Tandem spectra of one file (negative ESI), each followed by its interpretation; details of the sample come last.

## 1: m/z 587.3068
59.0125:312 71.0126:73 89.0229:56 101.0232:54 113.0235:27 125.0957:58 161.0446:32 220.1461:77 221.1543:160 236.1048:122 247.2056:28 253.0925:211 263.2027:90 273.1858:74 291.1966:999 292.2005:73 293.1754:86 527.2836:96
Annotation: Composition C29H47O12-; not identified further. CE 27.5.
Peak assignments: 293.1754 C17H25O4- | 291.1966 C18H27O3- | 273.1858 C18H25O2- | 263.2027 C17H27O2- | 253.0925 C9H17O8- | 236.1048 C13H16O4-• | 221.1543 C14H21O2-

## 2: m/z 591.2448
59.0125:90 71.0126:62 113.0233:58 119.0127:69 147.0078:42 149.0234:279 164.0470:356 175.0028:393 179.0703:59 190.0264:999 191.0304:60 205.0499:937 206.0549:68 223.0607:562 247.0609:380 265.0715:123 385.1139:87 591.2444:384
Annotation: Likely formula C30H40O12 ([M-H]-, ion C30H39O12-). CE 27.5.
Peak assignments: 591.2444 C30H39O12- precursor | 385.1139 C17H21O10- | 265.0715 C13H13O6- | 247.0609 C13H11O5- | 223.0607 C11H11O5- | 205.0499 C11H9O4- | 190.0264 C10H6O4-•

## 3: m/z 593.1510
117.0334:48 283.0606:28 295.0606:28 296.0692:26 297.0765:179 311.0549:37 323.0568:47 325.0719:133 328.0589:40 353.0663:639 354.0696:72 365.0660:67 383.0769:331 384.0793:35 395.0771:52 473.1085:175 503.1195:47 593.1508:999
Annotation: Level 2: Vicenin 2 | C27H30O15 | [M-H]- | O=c1cc(-c2ccc(O)cc2)oc2c(C3OC(CO)C(O)C(O)C3O)c(O)c(C3OC(CO)C(O)C(O)C3O)c(O)c12 Isomers are not excluded. Compound class: Phenylpropanoids and polyketides > Flavonoids. CE 27.5.
Peak assignments: 593.1508 C27H29O15- precursor | 503.1195 C24H23O12- (loss of C3H6O3) | 473.1085 C23H21O11- | 395.0771 C21H15O8- | 383.0769 C20H15O8- | 365.0660 C20H13O7- | 353.0663 C19H13O7- | 325.0719 C18H13O6- | 323.0568 C18H11O6- | 297.0765 C17H13O5- | 295.0606 C17H11O5- | 283.0606 C16H11O5-

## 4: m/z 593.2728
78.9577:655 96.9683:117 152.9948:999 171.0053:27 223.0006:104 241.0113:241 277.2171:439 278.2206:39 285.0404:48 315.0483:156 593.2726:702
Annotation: lysophosphatidylinositol; LPI 18:3; C27H47O12P; [M-H]-. CE 27.5.
Peak assignments: 593.2726 C27H46O12P- precursor | 315.0483 C9H16O10P- | 285.0404 C15H9O6- | 277.2171 C18H29O2- | 241.0113 C6H10O8P- | 223.0006 C6H8O7P-

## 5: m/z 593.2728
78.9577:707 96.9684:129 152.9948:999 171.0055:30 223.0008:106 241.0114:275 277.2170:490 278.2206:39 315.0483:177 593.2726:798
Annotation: Level 3: LPI 18:3 | C27H47O12P | [M-H]-. CE 27.5.
Peak assignments: 593.2726 C27H46O12P- precursor | 315.0483 C9H16O10P- | 277.2170 C18H29O2- | 241.0114 C6H10O8P- | 223.0008 C6H8O7P-

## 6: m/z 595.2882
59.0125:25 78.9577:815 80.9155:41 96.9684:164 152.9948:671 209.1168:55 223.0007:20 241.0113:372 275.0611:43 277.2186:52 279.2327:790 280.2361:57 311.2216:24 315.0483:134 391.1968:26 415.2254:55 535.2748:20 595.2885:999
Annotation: Lipid: LPI 18:2 (C27H49O12P, [M-H]-). CE 27.5.
Peak assignments: 595.2885 C27H48O12P- precursor | 415.2254 C21H36O6P- | 315.0483 C9H16O10P- | 279.2327 C18H31O2- | 241.0113 C6H10O8P-

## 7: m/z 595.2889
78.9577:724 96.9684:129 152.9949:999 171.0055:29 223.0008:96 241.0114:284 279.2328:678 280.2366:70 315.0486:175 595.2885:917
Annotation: LPI 18:2, C27H49O12P, [M-H]-; lysophosphatidylinositol by its class-specific fragments. CE 27.5.
Peak assignments: 595.2885 C27H48O12P- precursor | 315.0486 C9H16O10P- | 279.2328 C18H31O2- | 241.0114 C6H10O8P- | 223.0008 C6H8O7P-

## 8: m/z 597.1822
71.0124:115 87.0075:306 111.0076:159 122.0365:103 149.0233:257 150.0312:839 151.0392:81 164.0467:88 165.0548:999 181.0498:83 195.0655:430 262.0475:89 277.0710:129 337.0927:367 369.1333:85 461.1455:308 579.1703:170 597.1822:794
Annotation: C21H26FN10O10- fits the precursor and fragments; [M-H]- of C21H27FN10O10. Structure not assigned. CE 27.5.
Peak assignments: 597.1822 C21H26FN10O10- precursor | 579.1703 C21H24FN10O9- (loss of H2O) | 164.0467 C7H6N3O2- | 150.0312 C6H4N3O2- | 111.0076 C3HN3O2-•

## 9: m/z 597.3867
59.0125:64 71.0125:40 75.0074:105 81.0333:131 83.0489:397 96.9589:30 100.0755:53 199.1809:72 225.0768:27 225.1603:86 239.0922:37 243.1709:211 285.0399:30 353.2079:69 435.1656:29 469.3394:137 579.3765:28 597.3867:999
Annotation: Likely formula C30H54N4O8 ([M-H]-, ion C30H53N4O8-). Likely class: Fatty Acyls. CE 27.5.
Peak assignments: 597.3867 C30H53N4O8- precursor | 579.3765 C30H51N4O7- (loss of H2O) | 469.3394 C24H45N4O5- | 353.2079 C18H29N2O5- | 285.0399 C15H9O6- | 243.1709 C12H23N2O3- | 239.0922 C12H15O5- | 225.1603 C12H21N2O2- | 225.0768 C11H13O5- | 199.1809 C11H23N2O- | 81.0333 C3H3N3-•
Ranked candidates for C30H54N4O8 [M-H]-: O=C(O)CCCCC(=O)NCCCCCCNC(=O)CCCCC(=O)NCCCCCCNC(=O)CCCCC(=O)O (in silico), p=0.16 | O=C(O)CCCCCNC(=O)CCCCCNC(=O)CCCCCNC(=O)CCCCCNC(=O)CCCCC(=O)O, p=0.07 | something else, p=0.77

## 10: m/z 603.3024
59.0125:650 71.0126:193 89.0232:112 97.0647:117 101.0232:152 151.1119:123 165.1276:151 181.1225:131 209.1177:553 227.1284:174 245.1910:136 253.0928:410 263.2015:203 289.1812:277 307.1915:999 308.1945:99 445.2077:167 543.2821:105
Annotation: Composition C29H47O13-; not identified further. CE 27.5.
Peak assignments: 543.2821 C27H43O11- (loss of C2H4O2) | 445.2077 C21H33O10- | 307.1915 C18H27O4- | 289.1812 C18H25O3- | 263.2015 C17H27O2- | 253.0928 C9H17O8- | 245.1910 C17H25O- | 227.1284 C12H19O4- | 209.1177 C12H17O3- | 165.1276 C11H17O-

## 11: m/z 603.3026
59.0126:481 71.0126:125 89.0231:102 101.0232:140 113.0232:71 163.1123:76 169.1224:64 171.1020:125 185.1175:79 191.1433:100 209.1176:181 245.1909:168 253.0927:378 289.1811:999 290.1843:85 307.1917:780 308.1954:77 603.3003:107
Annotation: Composition C29H47O13-; not identified further. CE 27.5.
Peak assignments: 603.3003 C29H47O13- precursor | 307.1917 C18H27O4- | 289.1811 C18H25O3- | 253.0927 C9H17O8- | 245.1909 C17H25O- | 209.1176 C12H17O3- | 191.1433 C13H19O- | 171.1020 C9H15O3- | 163.1123 C11H15O-

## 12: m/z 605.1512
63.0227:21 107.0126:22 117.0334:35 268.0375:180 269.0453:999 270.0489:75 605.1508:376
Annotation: Likely formula C28H30O15 ([M-H]-, ion C28H29O15-). Likely class: Flavonoids. CE 27.5.
Peak assignments: 605.1508 C28H29O15- precursor | 269.0453 C15H9O5- | 268.0375 C15H8O5-•
Ranked candidates for C28H30O15 [M-H]-: CC(=O)OC1C(Oc2cc(O)c3c(=O)cc(-c4ccc(O)cc4)oc3c2)OC(COC2OCC(O)(CO)C2O)C(O)C1O, p=0.11 | 6''-Acetylapiin, CC(=O)OCC1OC(Oc2cc(O)c3c(=O)cc(-c4ccc(O)cc4)oc3c2)C(OC2OCC(O)(CO)C2O)C(O)C1O, p=0.09 | something else, p=0.80

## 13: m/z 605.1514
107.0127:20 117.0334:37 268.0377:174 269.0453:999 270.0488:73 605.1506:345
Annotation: Likely formula C28H30O15 ([M-H]-, ion C28H29O15-). CE 27.5.
Peak assignments: 605.1506 C28H29O15- precursor | 269.0453 C15H9O5- | 268.0377 C15H8O5-•
Ranked candidates for C28H30O15 [M-H]-: CC(=O)OC1C(Oc2cc(O)c3c(=O)cc(-c4ccc(O)cc4)oc3c2)OC(COC2OCC(O)(CO)C2O)C(O)C1O, p=0.11 | 6''-Acetylapiin, CC(=O)OCC1OC(Oc2cc(O)c3c(=O)cc(-c4ccc(O)cc4)oc3c2)C(OC2OCC(O)(CO)C2O)C(O)C1O, p=0.11 | something else, p=0.78

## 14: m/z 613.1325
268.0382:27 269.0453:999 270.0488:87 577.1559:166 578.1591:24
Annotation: [M+Cl]- of C27H30O14: Rhoifolin, CC1OC(OC2C(Oc3cc(O)c4c(=O)cc(-c5ccc(O)cc5)oc4c3)OC(CO)C(O)C2O)C(O)C(O)C1O, or an isomer much like it. CE 27.5.
Peak assignments: 577.1559 C27H29O14- (loss of HCl) | 269.0453 C15H9O5-
Ranked candidates for C27H30O14 [M+Cl]-: Rhoifolin, CC1OC(OC2C(Oc3cc(O)c4c(=O)cc(-c5ccc(O)cc5)oc4c3)OC(CO)C(O)C2O)C(O)C(O)C1O, p=0.48 | Isorhoifolin, CC1OC(OCC2OC(Oc3cc(O)c4c(=O)cc(-c5ccc(O)cc5)oc4c3)C(O)C(O)C2O)C(O)C(O)C1O, p=0.18 | CC1OC(Oc2ccc(-c3cc(=O)c4c(O)cc(OC5OC(CO)C(O)C(O)C5O)cc4o3)cc2)C(O)C(O)C1O, p=0.07 | something else, p=0.27

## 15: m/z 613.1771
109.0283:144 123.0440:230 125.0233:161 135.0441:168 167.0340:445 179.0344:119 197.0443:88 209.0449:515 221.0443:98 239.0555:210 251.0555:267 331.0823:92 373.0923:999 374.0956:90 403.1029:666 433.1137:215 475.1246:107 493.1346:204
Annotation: Likely formula C27H34O16 ([M-H]-, ion C27H33O16-). CE 27.5.
Peak assignments: 493.1346 C23H25O12- | 475.1246 C23H23O11- | 433.1137 C21H21O10- | 403.1029 C20H19O9- | 373.0923 C19H17O8- | 331.0823 C17H15O7- | 251.0555 C12H11O6- | 239.0555 C11H11O6- | 209.0449 C10H9O5- | 179.0344 C9H7O4-
Ranked candidates for C27H34O16 [M-H]-: O=C(CCc1ccc(O)c(O)c1)c1c(O)c(C2OC(CO)C(O)C(O)C2O)c(O)c(C2OC(CO)C(O)C(O)C2O)c1O (in silico), p=0.15 | OCC1OC(c2c(O)c3c(c(C4OC(CO)C(O)C(O)C4O)c2O)OC(c2ccc(O)c(O)c2)C(O)C3)C(O)C(O)C1O, p=0.06 | something else, p=0.79

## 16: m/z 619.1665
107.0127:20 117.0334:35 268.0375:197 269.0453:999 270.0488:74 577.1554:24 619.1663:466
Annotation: Likely formula C29H32O15 ([M-H]-, ion C29H31O15-). Likely class: Flavonoids. CE 27.5.
Peak assignments: 619.1663 C29H31O15- precursor | 269.0453 C15H9O5- | 268.0375 C15H8O5-•
Ranked candidates for C29H32O15 [M-H]-: Camellianin A, CC(=O)OCC1OC(Oc2cc(O)cc3oc(-c4ccc(O)cc4)cc(=O)c23)C(O)C(O)C1OC1OC(C)C(O)C(O)C1O, p=0.07 | CC(=O)OCC1OC(Oc2cc(O)c3c(=O)cc(-c4ccc(O)cc4)oc3c2)C(OC2OC(C)C(O)C(O)C2O)C(O)C1O (in silico), p=0.03 | something else, p=0.90

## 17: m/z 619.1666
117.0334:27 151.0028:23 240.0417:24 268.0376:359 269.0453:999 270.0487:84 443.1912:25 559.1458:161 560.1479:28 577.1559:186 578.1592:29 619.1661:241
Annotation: Composition C29H31O15-; not identified further. Likely class: Flavonoids. CE 27.5.
Peak assignments: 619.1661 C29H31O15- precursor | 577.1559 C27H29O14- (loss of C2H2O) | 559.1458 C27H27O13- (loss of C2H4O2) | 269.0453 C15H9O5- | 268.0376 C15H8O5-•

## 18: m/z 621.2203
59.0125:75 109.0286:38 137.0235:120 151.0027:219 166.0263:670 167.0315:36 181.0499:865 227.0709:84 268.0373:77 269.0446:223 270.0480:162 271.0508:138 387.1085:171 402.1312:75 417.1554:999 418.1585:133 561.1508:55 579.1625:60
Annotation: Likely formula C30H38O14 ([M-H]-, ion C30H37O14-). Likely class: Lignan glycosides. CE 27.5.
Peak assignments: 417.1554 C22H25O8- | 387.1085 C20H19O8- | 227.0709 C14H11O3- | 181.0499 C9H9O4- | 166.0263 C8H6O4-•
Ranked candidates for C30H38O14 [M-H]-: COc1cc(C2OCC3C(c4cc(OC)c(OC5OC(COC(C)=O)C(O)C(O)C5O)c(OC)c4)OCC23)cc(OC)c1O, p=0.26 | something else, p=0.74

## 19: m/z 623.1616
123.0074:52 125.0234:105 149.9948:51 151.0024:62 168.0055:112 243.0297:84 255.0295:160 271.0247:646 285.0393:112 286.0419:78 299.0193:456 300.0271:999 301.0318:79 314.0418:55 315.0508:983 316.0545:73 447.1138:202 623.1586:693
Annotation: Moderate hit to isorhamnetin-3-O-rutinoside, COc1cc(-c2oc3cc(O)cc(O)c3c(=O)c2OC2OC(COC3OC(C)C(O)C(O)C3O)C(O)C(O)C2O)ccc1O; C28H32O16 as [M-H]-. The formula is firmer than the structure. Could also be COc1cc(-c2oc3cc(O)cc(O)c3c(=O)c2OCC2OC(OC3OC(C)C(O)C(O)C3O)C(O)C(O)C2O)ccc1O. (Flavonoids). CE 27.5.
Peak assignments: 623.1586 C28H31O16- precursor | 315.0508 C16H11O7- | 300.0271 C15H8O7-• | 243.0297 C13H7O5-

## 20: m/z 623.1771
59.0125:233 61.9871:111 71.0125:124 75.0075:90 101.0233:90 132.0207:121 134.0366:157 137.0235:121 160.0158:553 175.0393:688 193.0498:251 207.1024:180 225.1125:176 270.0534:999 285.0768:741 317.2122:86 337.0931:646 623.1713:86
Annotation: Composition C32H31O13-; not identified further. CE 27.5.
Peak assignments: 623.1713 C32H31O13- precursor | 337.0931 C16H17O8- | 285.0768 C16H13O5- | 270.0534 C15H10O5-• | 225.1125 C12H17O4- | 207.1024 C12H15O3- | 175.0393 C10H7O3- | 134.0366 C8H6O2-•

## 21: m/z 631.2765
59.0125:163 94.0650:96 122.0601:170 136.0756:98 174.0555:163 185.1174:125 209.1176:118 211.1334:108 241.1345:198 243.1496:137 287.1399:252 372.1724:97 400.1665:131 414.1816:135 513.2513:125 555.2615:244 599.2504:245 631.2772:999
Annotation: Composition C34H39N4O8-; not identified further. Likely class: Tetrapyrroles and derivatives. CE 27.5.
Peak assignments: 631.2772 C34H39N4O8- precursor | 599.2504 C33H35N4O7- (loss of CH4O) | 555.2615 C32H35N4O5- (loss of C2H4O3) | 414.1816 C25H24N3O3- | 400.1665 C24H22N3O3- | 372.1724 C23H22N3O2- | 287.1399 C16H19N2O3- | 243.1496 C15H19N2O- | 241.1345 C15H17N2O- | 211.1334 C12H19O3- | 209.1176 C12H17O3- | 174.0555 C10H8NO2- | 136.0756 C6H8N4-• | 122.0601 C5H6N4-•

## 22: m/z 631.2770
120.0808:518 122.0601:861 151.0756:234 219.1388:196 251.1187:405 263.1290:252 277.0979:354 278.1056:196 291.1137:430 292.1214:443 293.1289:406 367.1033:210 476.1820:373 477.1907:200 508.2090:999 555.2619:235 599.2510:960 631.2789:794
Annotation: Likely formula C34H40N4O8 ([M-H]-, ion C34H39N4O8-). Likely class: Tetrapyrroles and derivatives. CE 27.5.
Peak assignments: 631.2789 C34H39N4O8- precursor | 599.2510 C33H35N4O7- (loss of CH4O) | 555.2619 C32H35N4O5- (loss of C2H4O3) | 508.2090 C27H30N3O7- | 477.1907 C26H27N3O6-• | 476.1820 C26H26N3O6- | 367.1033 C15H17N3O8-• | 293.1289 C18H17N2O2- | 292.1214 C18H16N2O2-• | 291.1137 C18H15N2O2- | 278.1056 C17H14N2O2-• | 277.0979 C17H13N2O2- | 263.1290 C15H19O4- | 251.1187 C16H15N2O- | 219.1388 C14H19O2- | 122.0601 C5H6N4-•
Ranked candidates for C34H40N4O8 [M-H]-: C=CC1=C(C)C(Cc2[nH]c(C3c4[nH]c(CC5NC(=O)C(C)=C5CCO)c(C)c4C(=O)C3C(=O)OC)c(CCC(=O)O)c2C)NC1=O, p=0.08 | C=CC1=C(C)C(C(O)c2[nH]c(C3c4[nH]c(CC5NC(=O)C(C)=C5CC)c(C)c4C(=O)C3C(=O)OC)c(CCC(=O)O)c2C)NC1=O (in silico), p=0.03 | something else, p=0.89

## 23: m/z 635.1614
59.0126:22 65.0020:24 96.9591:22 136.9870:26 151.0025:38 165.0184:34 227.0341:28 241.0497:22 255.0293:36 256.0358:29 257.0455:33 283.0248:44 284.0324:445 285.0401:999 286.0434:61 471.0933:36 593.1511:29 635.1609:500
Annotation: Likely formula C29H32O16 ([M-H]-, ion C29H31O16-). CE 27.5.
Peak assignments: 635.1609 C29H31O16- precursor | 285.0401 C15H9O6- | 284.0324 C15H8O6-•
Ranked candidates for C29H32O16 [M-H]-: CC(=O)OCC1OC(Oc2cc(O)c3c(=O)cc(-c4ccc(O)c(O)c4)oc3c2)C(OC2OC(C)C(O)C(O)C2O)C(O)C1O (in silico), p=0.11 | something else, p=0.89

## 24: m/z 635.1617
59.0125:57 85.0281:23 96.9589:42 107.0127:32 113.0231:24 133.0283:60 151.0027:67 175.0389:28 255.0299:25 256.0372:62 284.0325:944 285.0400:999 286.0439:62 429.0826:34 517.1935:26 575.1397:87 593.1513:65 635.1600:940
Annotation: Likely formula C29H32O16 ([M-H]-, ion C29H31O16-). Likely class: Flavonoids. CE 27.5.
Peak assignments: 635.1600 C29H31O16- precursor | 593.1513 C27H29O15- (loss of C2H2O) | 575.1397 C27H27O14- (loss of C2H4O2) | 285.0400 C15H9O6- | 284.0325 C15H8O6-•
Ranked candidates for C29H32O16 [M-H]-: CC(=O)OCC1OC(Oc2cc(O)c3c(=O)cc(-c4ccc(O)c(O)c4)oc3c2)C(OC2OC(C)C(O)C(O)C2O)C(O)C1O (in silico), p=0.11 | something else, p=0.89

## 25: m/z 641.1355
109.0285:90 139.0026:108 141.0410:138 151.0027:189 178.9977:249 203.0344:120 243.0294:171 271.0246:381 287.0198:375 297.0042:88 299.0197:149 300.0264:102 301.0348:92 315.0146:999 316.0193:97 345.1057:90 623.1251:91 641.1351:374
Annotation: Likely formula C27H30O18 ([M-H]-, ion C27H29O18-). CE 27.5.
Peak assignments: 641.1351 C27H29O18- precursor | 623.1251 C27H27O17- (loss of H2O) | 301.0348 C15H9O7- | 243.0294 C13H7O5- | 203.0344 C11H7O4- | 141.0410 C3H9O6-

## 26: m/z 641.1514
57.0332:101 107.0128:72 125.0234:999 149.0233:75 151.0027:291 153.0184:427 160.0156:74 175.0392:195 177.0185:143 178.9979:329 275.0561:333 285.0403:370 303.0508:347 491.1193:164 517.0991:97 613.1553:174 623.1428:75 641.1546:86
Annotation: Formula C31H21F3N8O5 ([M-H]-), rings plus double bonds: 24. No structure assigned. CE 27.5.
Peak assignments: 641.1546 C31H20F3N8O5- precursor | 623.1428 C31H18F3N8O4- (loss of H2O) | 613.1553 C30H20F3N8O4- (loss of CO) | 303.0508 C14H6F3N4O-

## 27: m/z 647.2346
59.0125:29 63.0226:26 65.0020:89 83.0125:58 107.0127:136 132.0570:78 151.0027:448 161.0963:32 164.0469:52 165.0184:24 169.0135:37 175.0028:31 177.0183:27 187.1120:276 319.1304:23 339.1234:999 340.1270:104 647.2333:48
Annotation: Likely formula C32H40O14 ([M-H]-, ion C32H39O14-). Likely class: Flavonoids. CE 27.5.
Peak assignments: 647.2333 C32H39O14- precursor | 339.1234 C20H19O5- | 187.1120 C13H15O-

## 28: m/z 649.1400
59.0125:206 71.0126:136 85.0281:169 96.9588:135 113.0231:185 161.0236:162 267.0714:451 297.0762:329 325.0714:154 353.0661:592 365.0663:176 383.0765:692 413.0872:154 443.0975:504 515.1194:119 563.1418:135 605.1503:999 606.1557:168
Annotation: Composition C29H29O17-; not identified further. CE 27.5.
Peak assignments: 605.1503 C28H29O15- (loss of CO2) | 563.1418 C26H27O14- (loss of C3H2O3) | 515.1194 C25H23O12- | 443.0975 C22H19O10- | 413.0872 C21H17O9- | 383.0765 C20H15O8- | 365.0663 C20H13O7- | 353.0661 C19H13O7- | 325.0714 C18H13O6- | 297.0762 C17H13O5- | 161.0236 C9H5O3-

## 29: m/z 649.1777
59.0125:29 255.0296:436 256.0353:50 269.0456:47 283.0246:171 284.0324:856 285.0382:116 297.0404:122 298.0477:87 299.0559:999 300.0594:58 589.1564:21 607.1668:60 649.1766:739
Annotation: Likely formula C30H34O16 ([M-H]-, ion C30H33O16-). Likely class: Flavonoids. CE 27.5.
Peak assignments: 649.1766 C30H33O16- precursor | 607.1668 C28H31O15- (loss of C2H2O) | 299.0559 C16H11O6- | 297.0404 C16H9O6- | 284.0324 C15H8O6-• | 269.0456 C15H9O5-
Ranked candidates for C30H34O16 [M-H]-: COc1cc(-c2cc(=O)c3c(O)cc(OC4OC(COC(C)=O)C(O)C(O)C4OC4OC(C)C(O)C(O)C4O)cc3o2)ccc1O (in silico), p=0.13 | something else, p=0.87

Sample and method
Species named by the depositors: Wisteria sinensis
Instrument: Q Exactive
Data set: Reference metabolome of Wisteria sinensis, several tissues, redundant spectra removed
